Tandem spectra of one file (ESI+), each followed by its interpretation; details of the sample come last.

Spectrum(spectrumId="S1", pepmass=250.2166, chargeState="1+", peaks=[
    (57.071,7,"C4H9+"),
    (59.050,3),
    (69.071,3),
    (81.071,2),
    (83.086,8,"C6H11+"),
    (85.102,2),
    (93.071,6,"C7H9+"),
    (95.086,7,"C7H11+"),
    (97.102,2),
    (98.985,6),
    (107.086,14,"C8H11+"),
    (109.102,5,"C8H13+"),
    (121.101,13,"C9H13+"),
    (135.117,46,"C10H15+"),
    (136.121,4),
    (138.091,23,"C8H12NO+"),
    (149.135,8),
    (152.144,12,"C10H18N+ (loss of C6H10O)"),
    (153.129,3),
    (166.161,3),
    (191.180,30,"C14H23+ (loss of C2H5NO)"),
    (192.185,3),
    (194.157,3),
    (208.206,100,"C14H26N+ (loss of C2H2O)"),
    (209.193,9),
    (209.213,17),
    (210.195,2),
    (250.216,30,"C16H28NO+ (precursor)")
])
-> The ion is C16H28NO+. Confidence 0.99. Eluted at 4.7 min.

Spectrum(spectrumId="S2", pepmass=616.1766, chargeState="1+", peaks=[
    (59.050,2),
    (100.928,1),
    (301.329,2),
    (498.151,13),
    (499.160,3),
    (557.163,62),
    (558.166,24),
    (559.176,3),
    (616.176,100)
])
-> Unknown. Eluted at 4.8 min.

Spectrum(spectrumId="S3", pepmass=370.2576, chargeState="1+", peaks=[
    (60.082,15,"C3H10N+"),
    (61.954,3),
    (67.055,5,"C5H7+"),
    (69.071,5,"C5H9+"),
    (81.034,5,"C5H5O+"),
    (81.070,7,"C6H9+"),
    (85.028,100,"C4H5O2+"),
    (85.066,3),
    (93.071,6,"C7H9+"),
    (95.086,6,"C7H11+"),
    (107.050,4),
    (107.086,4,"C8H11+"),
    (109.102,5,"C8H13+"),
    (117.071,5),
    (124.087,4),
    (135.118,5,"C10H15+"),
    (197.250,3),
    (215.909,3),
    (247.124,6)
])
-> acylcarnitine; CAR 13:2;O; C20H35NO5; [M+H]+. Only the carbons, unsaturation and extra oxygens of the chain are known. Eluted at 4.8 min.

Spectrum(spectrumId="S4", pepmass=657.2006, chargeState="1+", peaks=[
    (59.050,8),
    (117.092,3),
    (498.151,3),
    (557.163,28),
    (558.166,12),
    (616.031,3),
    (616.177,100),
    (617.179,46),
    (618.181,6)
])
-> Unknown. Eluted at 4.8 min.

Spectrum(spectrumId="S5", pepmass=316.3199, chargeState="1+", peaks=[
    (57.070,11,"C4H9+"),
    (67.055,1),
    (70.065,4),
    (71.086,14,"C5H11+"),
    (79.055,1),
    (81.070,2,"C6H9+"),
    (85.101,8,"C6H13+"),
    (88.076,14),
    (91.054,2),
    (93.071,1),
    (95.086,1,"C7H11+"),
    (99.080,3,"C6H11O+"),
    (102.092,1),
    (105.071,1),
    (106.086,33),
    (107.091,2),
    (117.071,2),
    (119.086,2),
    (129.071,1),
    (131.087,1),
    (143.087,1),
    (151.112,3),
    (177.129,1),
    (185.099,1),
    (201.131,1),
    (251.167,1),
    (299.205,1),
    (316.320,100,"C19H42NO2+ (precursor)")
])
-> The ion is C19H42NO2+. Confidence 1.00. Eluted at 4.9 min.

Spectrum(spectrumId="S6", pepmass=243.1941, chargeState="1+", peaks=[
    (53.039,10,"C4H5+"),
    (55.055,11,"C4H7+"),
    (57.034,11,"C3H5O+"),
    (57.071,39,"C4H9+"),
    (67.055,13,"C5H7+"),
    (69.071,25,"C5H9+"),
    (71.086,13,"C5H11+"),
    (81.070,48,"C6H9+"),
    (83.086,51,"C6H11+"),
    (85.066,11,"C5H9O+"),
    (85.102,8,"C6H13+"),
    (95.050,33,"C6H7O+"),
    (95.086,100,"C7H11+"),
    (97.102,36,"C7H13+"),
    (99.081,12,"C6H11O+"),
    (105.046,12),
    (107.086,20,"C8H11+"),
    (109.101,86,"C8H13+"),
    (114.056,8),
    (121.103,32),
    (123.118,53),
    (135.118,14),
    (139.088,11),
    (149.134,16),
    (151.150,50),
    (189.166,9),
    (191.180,66),
    (227.204,46)
])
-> The ion is C14H27O3+. Confidence 0.99. Eluted at 4.9 min.

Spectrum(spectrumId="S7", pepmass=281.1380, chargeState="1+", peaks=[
    (55.055,10,"C4H7+"),
    (57.034,6,"C3H5O+"),
    (57.070,16,"C4H9+"),
    (60.045,5),
    (61.029,4,"C2H5O2+"),
    (67.055,5,"C5H7+"),
    (69.030,5),
    (69.034,36,"C4H5O+"),
    (69.070,22,"C5H9+"),
    (71.086,17,"C5H11+"),
    (81.071,12,"C6H9+"),
    (83.050,12,"C5H7O+"),
    (83.086,23,"C6H11+"),
    (85.029,8,"C4H5O2+"),
    (85.102,10,"C6H13+"),
    (95.087,14,"C7H11+"),
    (97.102,14,"C7H13+"),
    (107.086,51,"C8H11+"),
    (109.103,11),
    (111.045,4),
    (111.118,9,"C8H15+"),
    (119.087,9),
    (129.056,13),
    (135.081,100,"C9H11O+"),
    (136.086,11),
    (147.068,11),
    (240.273,12),
    (259.896,4)
])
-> The ion is C15H21O5+. Confidence 0.97. Eluted at 4.9 min.

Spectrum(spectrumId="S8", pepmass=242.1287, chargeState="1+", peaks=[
    (53.039,17,"C4H5+"),
    (57.070,18,"C4H9+"),
    (62.061,6,"C2H8NO+"),
    (69.071,5,"C5H9+"),
    (71.086,11,"C5H11+"),
    (77.039,3,"C6H5+"),
    (81.071,6,"C6H9+"),
    (83.086,2),
    (85.102,5),
    (95.049,69,"C6H7O+"),
    (95.087,6,"C7H11+"),
    (96.053,5),
    (97.102,2),
    (104.050,7,"C7H6N+"),
    (105.045,24,"C6H5N2+"),
    (107.062,6),
    (107.087,2),
    (108.069,5),
    (109.101,9,"C8H13+"),
    (121.102,2),
    (122.062,5),
    (123.118,4),
    (124.065,5),
    (137.084,9,"C8H11NO+•"),
    (139.087,34,"C7H11N2O+"),
    (211.113,2),
    (227.109,6),
    (242.129,100,"C14H16N3O+ (precursor)")
])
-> C14H16N3O+; most likely C14H15N3O as [M+H]+. No structure assigned. Confidence 0.84. Eluted at 4.9 min.

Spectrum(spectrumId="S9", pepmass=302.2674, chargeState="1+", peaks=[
    (55.055,4,"C4H7+"),
    (56.050,5),
    (57.070,44,"C4H9+"),
    (67.055,5,"C5H7+"),
    (69.071,5,"C5H9+"),
    (70.065,9,"C4H8N+"),
    (71.086,37,"C5H11+"),
    (81.070,7,"C6H9+"),
    (83.049,7),
    (83.086,4,"C6H11+"),
    (84.045,3),
    (85.101,25,"C6H13+"),
    (88.076,100,"C4H10NO+"),
    (89.080,4),
    (93.071,4),
    (95.086,7,"C7H11+"),
    (106.086,71,"C4H12NO2+"),
    (109.102,5,"C8H13+"),
    (120.067,4),
    (121.102,4),
    (123.117,22,"C9H15+"),
    (133.103,4),
    (196.079,7),
    (241.216,36,"C15H29O2+ (loss of C2H7NO)"),
    (242.220,8),
    (255.213,5),
    (283.281,10),
    (284.289,3)
])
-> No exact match. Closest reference: Lauryl diethanolamide, CCCCCCCCCCCC(=O)N(CCO)CCO ([M+H]+ 288.2533), shifted by +14.0157 (+CH2). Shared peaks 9, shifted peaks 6. That gives C17H35NO3 ([M+H]+). The formula is firmer than the structure. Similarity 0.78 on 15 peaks. Eluted at 4.9 min.

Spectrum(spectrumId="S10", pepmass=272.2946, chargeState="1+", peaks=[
    (57.070,18,"C4H9+"),
    (62.060,21,"C2H8NO+"),
    (69.071,1,"C5H9+"),
    (71.086,13,"C5H11+"),
    (81.071,1),
    (83.086,1,"C6H11+"),
    (84.960,1),
    (85.102,7,"C6H13+"),
    (88.076,3,"C4H10NO+"),
    (94.878,1),
    (95.086,1,"C7H11+"),
    (104.108,1,"C5H14NO+"),
    (106.087,2),
    (107.086,1),
    (109.102,1),
    (123.118,1),
    (135.082,1),
    (137.097,1),
    (138.844,1),
    (147.119,1),
    (171.118,1),
    (184.076,1),
    (202.981,1),
    (254.251,1),
    (256.266,3),
    (272.294,100,"C17H38NO+ (precursor)")
])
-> C17H38NO+; most likely C17H37NO as [M+H]+. No structure assigned. Confidence 0.96. Eluted at 5.0 min.
Ranked candidates for C17H37NO [M+H]+: CCCCCCCCCCCCCC(C)NCCO (in silico) 12% | 2-pentadecoxyethanamine, CCCCCCCCCCCCCCCOCCN 10% | other 78%

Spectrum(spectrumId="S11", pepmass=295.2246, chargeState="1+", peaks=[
    (55.055,30,"C4H7+"),
    (57.071,41,"C4H9+"),
    (59.050,28,"C3H7O+"),
    (67.055,74,"C5H7+"),
    (69.070,41,"C5H9+"),
    (71.086,48,"C5H11+"),
    (79.055,28,"C6H7+"),
    (81.070,100,"C6H9+"),
    (83.086,60,"C6H11+"),
    (91.055,25,"C7H7+"),
    (93.071,52,"C7H9+"),
    (95.085,71,"C7H11+"),
    (97.102,46,"C7H13+"),
    (99.080,42,"C6H11O+"),
    (107.087,53),
    (109.102,58),
    (113.098,25),
    (119.087,35),
    (121.102,41,"C9H13+"),
    (123.118,31),
    (125.096,41,"C8H13O+"),
    (133.103,32),
    (135.117,46,"C10H15+"),
    (147.119,30),
    (149.134,30),
    (151.114,28),
    (277.215,76,"C18H29O2+ (loss of H2O)"),
    (279.231,58)
])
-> The ion is C18H31O3+. Confidence 1.00. Eluted at 5.0 min.

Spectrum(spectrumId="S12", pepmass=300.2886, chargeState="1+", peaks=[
    (55.055,5,"C4H7+"),
    (56.050,8,"C3H6N+"),
    (57.070,17,"C4H9+"),
    (60.045,6,"C2H6NO+"),
    (67.055,9,"C5H7+"),
    (69.070,10,"C5H9+"),
    (70.065,10,"C4H8N+"),
    (71.086,16,"C5H11+"),
    (81.070,11,"C6H9+"),
    (83.049,4,"C5H7O+"),
    (83.086,9,"C6H11+"),
    (85.101,9,"C6H13+"),
    (88.076,71,"C4H10NO+"),
    (93.070,9,"C7H9+"),
    (95.086,13,"C7H11+"),
    (97.101,6,"C7H13+"),
    (106.086,51,"C4H12NO2+"),
    (107.085,5,"C8H11+"),
    (109.101,8,"C8H13+"),
    (117.070,6),
    (121.101,5,"C9H13+"),
    (131.086,5),
    (241.216,29,"C15H29O2+ (loss of C3H9N)"),
    (252.269,18,"C17H34N+ (loss of CH4O2)"),
    (253.272,5),
    (264.269,10,"C18H34N+ (loss of 2 H2O)"),
    (282.279,100,"C18H36NO+ (loss of H2O)"),
    (283.282,28)
])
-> C18H38NO2+; most likely C18H37NO2 as [M+H]+. No structure assigned. Confidence 0.84. Eluted at 5.0 min.

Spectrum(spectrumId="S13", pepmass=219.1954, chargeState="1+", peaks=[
    (55.055,32,"C4H7+"),
    (57.070,59,"C4H9+"),
    (58.074,3),
    (59.050,3),
    (73.065,4),
    (83.086,14,"C6H11+"),
    (89.060,100),
    (90.063,5),
    (101.096,33,"C6H13O+"),
    (102.101,3),
    (105.071,2),
    (107.070,19,"C4H11O3+"),
    (145.124,5),
    (161.132,6),
    (163.133,5,"C8H19O3+ (loss of C4H8)"),
    (201.164,3)
])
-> The ion is C12H27O3+. Confidence 1.00. Eluted at 5.0 min.

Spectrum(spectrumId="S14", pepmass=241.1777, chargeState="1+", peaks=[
    (55.055,6,"C4H7+"),
    (57.070,74,"C4H9+"),
    (58.066,3),
    (67.055,6,"C5H7+"),
    (69.070,28,"C5H9+"),
    (70.911,3),
    (71.050,4,"C4H7O+"),
    (71.086,54,"C5H11+"),
    (79.055,5,"C6H7+"),
    (81.067,3),
    (81.071,19,"C6H9+"),
    (83.086,24,"C6H11+"),
    (85.102,32,"C6H13+"),
    (95.087,18,"C7H11+"),
    (97.065,5,"C6H9O+"),
    (97.102,10,"C7H13+"),
    (107.086,5,"C8H11+"),
    (109.102,14),
    (111.081,3,"C7H11O+"),
    (111.118,4,"C8H15+"),
    (121.102,8),
    (123.118,4,"C9H15+"),
    (125.097,5,"C8H13O+"),
    (135.119,7),
    (149.135,12),
    (163.150,4),
    (205.197,6),
    (241.177,100,"C12H26NaO3+ (precursor)")
])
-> C12H26NaO3+; most likely C12H26O3 as [M+Na]+. No structure assigned. Likely class: Organooxygen compounds. Another ion of the same compound would help confirm this. Confidence 0.93. Eluted at 5.0 min.

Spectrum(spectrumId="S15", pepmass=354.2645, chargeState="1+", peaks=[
    (55.055,29,"C4H7+"),
    (67.055,83,"C5H7+"),
    (69.070,86,"C5H9+"),
    (71.086,41,"C5H11+"),
    (79.055,67,"C6H7+"),
    (81.070,100,"C6H9+"),
    (91.054,95,"C7H7+"),
    (93.070,67,"C7H9+"),
    (95.085,72,"C7H11+"),
    (97.102,25,"C7H13+"),
    (99.081,31,"C6H11O+"),
    (105.070,64,"C8H9+"),
    (107.086,46,"C8H11+"),
    (109.102,38),
    (117.070,88,"C9H9+"),
    (119.086,64,"C9H11+"),
    (121.103,36),
    (129.071,28),
    (131.086,66,"C10H11+"),
    (133.101,61,"C10H13+"),
    (135.118,32),
    (143.087,40),
    (145.103,36),
    (149.135,28),
    (155.088,35),
    (161.098,41),
    (171.119,30),
    (308.905,36)
])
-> C20H36NO4+; most likely C20H32O4 as [M+NH4]+. No structure assigned. Confidence 0.91. Eluted at 5.1 min.

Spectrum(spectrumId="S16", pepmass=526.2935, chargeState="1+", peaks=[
    (62.060,89,"C2H8NO+"),
    (67.055,34,"C5H7+"),
    (69.070,10,"C5H9+"),
    (79.054,37,"C6H7+"),
    (81.070,32,"C6H9+"),
    (88.039,12,"C3H6NO2+"),
    (91.054,39,"C7H7+"),
    (93.070,43,"C7H9+"),
    (95.085,27,"C7H11+"),
    (98.984,20,"H4O4P+"),
    (105.070,27,"C8H9+"),
    (107.086,21,"C8H11+"),
    (117.070,19,"C9H9+"),
    (119.086,25,"C9H11+"),
    (121.101,13,"C9H13+"),
    (129.070,11,"C10H9+"),
    (131.086,25,"C10H11+"),
    (133.101,17,"C10H13+"),
    (143.086,10,"C11H11+"),
    (145.101,14,"C11H13+"),
    (147.119,10),
    (155.010,11,"C3H8O5P+"),
    (159.117,10,"C12H15+"),
    (341.305,13,"C21H41O3+"),
    (354.286,11),
    (385.274,100,"C25H37O3+"),
    (386.277,33),
    (387.288,21,"C25H39O3+")
])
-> The ion is C27H45NO7P+. Confidence 1.00. Eluted at 5.1 min.

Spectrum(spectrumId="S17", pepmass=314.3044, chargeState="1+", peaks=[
    (57.070,10,"C4H9+"),
    (67.055,2),
    (69.071,3),
    (70.066,4),
    (71.086,4),
    (81.070,5,"C6H9+"),
    (83.086,2),
    (85.102,4),
    (86.060,8,"C4H8NO+"),
    (88.076,6,"C4H10NO+"),
    (95.086,6,"C7H11+"),
    (97.065,12,"C6H9O+"),
    (97.102,3),
    (100.076,16,"C5H10NO+"),
    (104.108,2),
    (106.086,9,"C4H12NO2+"),
    (107.087,3),
    (109.065,9,"C7H9O+"),
    (109.102,3),
    (121.103,3),
    (149.060,5),
    (184.076,3),
    (279.233,5),
    (296.247,3),
    (296.294,100,"C19H38NO+ (loss of H2O)"),
    (297.297,27),
    (298.311,4),
    (314.304,35,"C19H40NO2+ (precursor)")
])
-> C19H40NO2+; most likely C19H39NO2 as [M+H]+. No structure assigned. Confidence 0.83. Eluted at 5.1 min.

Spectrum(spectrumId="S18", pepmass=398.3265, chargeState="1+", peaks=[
    (60.081,12,"C3H10N+"),
    (85.028,100,"C4H5O2+"),
    (86.032,5),
    (144.102,3),
    (184.073,2),
    (339.253,3),
    (398.326,38,"C23H44NO4+ (precursor)")
])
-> The ion is C23H44NO4+. Confidence 1.00. Eluted at 5.1 min.

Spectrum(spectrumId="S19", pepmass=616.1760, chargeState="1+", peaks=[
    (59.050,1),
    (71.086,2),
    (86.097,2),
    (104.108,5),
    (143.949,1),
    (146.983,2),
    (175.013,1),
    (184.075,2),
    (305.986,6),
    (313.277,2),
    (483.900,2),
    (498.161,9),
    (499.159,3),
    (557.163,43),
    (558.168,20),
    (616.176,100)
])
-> Unassigned. Eluted at 5.1 min.

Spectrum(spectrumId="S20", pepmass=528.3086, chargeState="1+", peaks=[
    (62.060,62,"C2H8NO+"),
    (67.055,30,"C5H7+"),
    (69.070,9,"C5H9+"),
    (79.054,24,"C6H7+"),
    (81.070,33,"C6H9+"),
    (89.060,11),
    (91.054,25,"C7H7+"),
    (93.070,31,"C7H9+"),
    (95.086,25,"C7H11+"),
    (98.984,18,"H4O4P+"),
    (104.107,35,"C5H14NO+"),
    (105.070,16,"C8H9+"),
    (107.086,18,"C8H11+"),
    (109.101,10,"C8H13+"),
    (117.070,12,"C9H9+"),
    (119.086,19,"C9H11+"),
    (121.101,13,"C9H13+"),
    (131.086,22,"C10H11+"),
    (133.101,15,"C10H13+"),
    (135.119,8),
    (145.102,11,"C11H13+"),
    (159.119,8),
    (173.023,8),
    (356.295,10,"C24H38NO+"),
    (387.289,100,"C25H39O3+"),
    (388.293,35),
    (389.305,17,"C25H41O3+"),
    (471.248,13,"C24H40O7P+ (loss of C3H7N)")
])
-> The ion is C27H47NO7P+. Confidence 1.00. Eluted at 5.2 min.

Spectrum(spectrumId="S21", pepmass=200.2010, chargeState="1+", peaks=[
    (57.034,1),
    (57.070,7,"C4H9+"),
    (69.071,2,"C5H9+"),
    (71.086,3,"C5H11+"),
    (74.061,4,"C3H8NO+"),
    (74.097,11,"C4H12N+"),
    (75.100,1),
    (83.086,2,"C6H11+"),
    (85.065,1,"C5H9O+"),
    (88.076,17,"C4H10NO+"),
    (95.086,1,"C7H11+"),
    (97.102,1,"C7H13+"),
    (100.077,4,"C5H10NO+"),
    (102.091,8,"C5H12NO+ (loss of C7H14)"),
    (109.103,1),
    (112.887,1),
    (114.056,4),
    (116.108,4),
    (117.961,3),
    (128.952,5),
    (131.976,2),
    (135.947,1),
    (135.972,1),
    (146.963,3),
    (149.987,1),
    (155.976,2),
    (177.958,1),
    (200.201,100,"C12H26NO+ (precursor)")
])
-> C12H26NO+; most likely C12H25NO as [M+H]+. No structure assigned. Confidence 0.97. Eluted at 5.2 min.

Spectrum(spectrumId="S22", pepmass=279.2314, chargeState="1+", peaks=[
    (55.055,14,"C4H7+"),
    (57.070,23,"C4H9+"),
    (67.055,62,"C5H7+"),
    (69.070,29,"C5H9+"),
    (71.086,37,"C5H11+"),
    (81.070,93,"C6H9+"),
    (83.086,25,"C6H11+"),
    (93.070,15,"C7H9+"),
    (95.086,100,"C7H11+"),
    (97.102,16,"C7H13+"),
    (99.080,28,"C6H11O+"),
    (107.087,25),
    (109.101,49,"C8H13+"),
    (119.086,15,"C9H11+"),
    (121.101,21,"C9H13+"),
    (123.117,27,"C9H15+"),
    (131.087,11),
    (133.102,15,"C10H13+"),
    (135.117,20,"C10H15+"),
    (137.133,15,"C10H17+"),
    (147.117,16,"C11H15+"),
    (149.023,44),
    (149.135,11),
    (161.132,13,"C12H17+"),
    (165.130,11),
    (245.230,14),
    (263.240,12),
    (279.231,20,"C18H31O2+ (precursor)")
])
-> The ion is C18H31O2+. Confidence 1.00. Eluted at 5.2 min.

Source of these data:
Source: Mus musculus
Mass spectrometer: Q-Exactive
Preparation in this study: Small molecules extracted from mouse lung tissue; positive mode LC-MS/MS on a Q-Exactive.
Medium: high-fat diet
Genotype: LDLR knockout
Latitude and longitude as deposited: 32.84 N, 117.26 W
Material: lung tissue
Setting: In chamber
Method: positive mode LC-MS/MS, Q-Exactive
Treatment: intermittent hypoxia/hypercapnia (IHH)
Time: 6 weeks
Data set: Mouse Lung Tissue Extract
MassIVE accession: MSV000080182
